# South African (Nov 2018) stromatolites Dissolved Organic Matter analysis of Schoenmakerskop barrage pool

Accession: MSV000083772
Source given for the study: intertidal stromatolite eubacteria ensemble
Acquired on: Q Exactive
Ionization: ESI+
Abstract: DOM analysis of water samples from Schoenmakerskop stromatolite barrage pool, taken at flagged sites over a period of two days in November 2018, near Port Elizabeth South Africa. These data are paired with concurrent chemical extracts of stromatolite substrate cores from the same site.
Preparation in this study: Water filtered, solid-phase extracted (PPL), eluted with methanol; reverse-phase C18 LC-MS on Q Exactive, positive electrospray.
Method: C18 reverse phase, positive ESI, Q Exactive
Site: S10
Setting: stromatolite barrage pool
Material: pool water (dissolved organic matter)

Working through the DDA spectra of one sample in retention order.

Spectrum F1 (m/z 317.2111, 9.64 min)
15-50% at m/z 299.2005 [C20H27O2+ (loss of H2O)] 163.0752 [C10H11O2+ (loss of C10H18O)] 161.0960 [C11H13O+ (loss of C9H16O2)] 159.1168 [C12H15+ (loss of C8H14O3)] 151.0753 [C9H11O2+ (loss of C11H18O)] 145.1011 [C11H13+ (loss of C9H16O3)] 137.0959 [C9H13O+ (loss of C11H16O2)] 133.1010 [C10H13+ (loss of C10H16O3)] 121.1011 119.0855 [C9H11+ (loss of C11H18O3)] 109.0647 [C7H9O+] 95.0855 [C7H11+] 93.0699 [C7H9+] 81.0700 [C6H9+].
50-100% at m/z 317.2109 [precursor] 135.0803 [C9H11O+ (loss of C11H18O2)] 109.1011 [C8H13+] 107.0855 [C8H11+].
Annotation: Ion formula C20H29O3+; adduct and structure open. Confidence 1.00.

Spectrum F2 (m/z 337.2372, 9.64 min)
15-50% at m/z 319.2257 [C20H31O3+ (loss of H2O)] 301.2159 [C20H29O2+ (loss of 2 H2O)] 159.1167 [C12H15+ (loss of C8H18O4)] 147.1167 [C11H15+ (loss of C9H18O4)] 139.0752 [C8H11O2+ (loss of C12H22O2)] 135.1167 [C10H15+] 133.1011 [C10H13+] 119.0855 [C9H11+] 111.0804 [C7H11O+] 109.1012 [C8H13+] 107.0855 [C8H11+] 105.0698 [C8H9+] 101.0597 [C5H9O2+] 95.0855 [C7H11+] 93.0699 [C7H9+] 81.0700 [C6H9+].
50-100% at m/z 175.1480 [C13H19+ (loss of C7H14O4)] 121.1011.
Annotation: Ion formula C20H33O4+; adduct and structure open. Confidence 1.00.

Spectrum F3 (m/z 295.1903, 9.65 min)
0-15% at m/z 203.1064 161.0960 [C11H13O+ (loss of C6H14O3)] 149.0960 [C10H13O+ (loss of C7H14O3)] 107.0855 [C8H11+ (loss of C9H16O4)] 95.0855 [C7H11+] 83.0856 [C6H11+].
15-50% at m/z 295.1927 [precursor] 263.1639 [C16H23O3+ (loss of CH4O)] 239.1276 [C13H19O4+ (loss of C4H8)] 193.1221 [C12H17O2+ (loss of C5H10O2)] 175.1116 [C12H15O+ (loss of C5H12O3)] 139.1116 [C9H15O+ (loss of C8H12O3)] 133.1011 [C10H13+ (loss of C7H14O4)] 121.1011 101.0233 [C4H5O3+ (loss of C13H22O)] 81.0700 [C6H9+].
50-100% at m/z 221.1171 [C13H17O3+ (loss of C4H10O)] 85.0285 [C4H5O2+].
Annotation: C17H27O4+; most likely C17H26O4 as [M+H]+. No structure assigned. Confidence 0.83.
